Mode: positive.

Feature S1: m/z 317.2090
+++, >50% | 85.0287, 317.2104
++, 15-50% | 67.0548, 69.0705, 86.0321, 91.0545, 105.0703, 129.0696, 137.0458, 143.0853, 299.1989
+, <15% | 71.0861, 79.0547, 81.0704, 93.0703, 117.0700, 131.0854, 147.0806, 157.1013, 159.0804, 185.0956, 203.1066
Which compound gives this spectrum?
C20H29O3+; most likely C20H28O3 as [M+H]+. No structure assigned. Retention 300 s.
Fragment ions: 67.0548 C5H7+; 69.0705 C5H9+; 71.0861 C5H11+; 79.0547 C6H7+; 81.0704 C6H9+; 85.0287 C4H5O2+; 91.0545 C7H7+; 93.0703 C7H9+; 105.0703 C8H9+; 117.0700 C9H9+; 129.0696 C10H9+; 131.0854 C10H11+; 143.0853 C11H11+; 147.0806 C10H11O+; 157.1013 C12H13+; 159.0804 C11H11O+; 185.0956 C13H13O+; 203.1066 C13H15O2+; 299.1989 C20H27O2+ loss of H2O; 317.2104 C20H29O3+ (precursor)

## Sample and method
Source: Papio
MS platform: Q Exactive
Preparation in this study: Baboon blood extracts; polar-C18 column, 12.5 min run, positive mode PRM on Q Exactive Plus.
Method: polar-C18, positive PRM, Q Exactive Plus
Material: blood
Study: Massive UTEP BB Pos PRM 04192019
MassIVE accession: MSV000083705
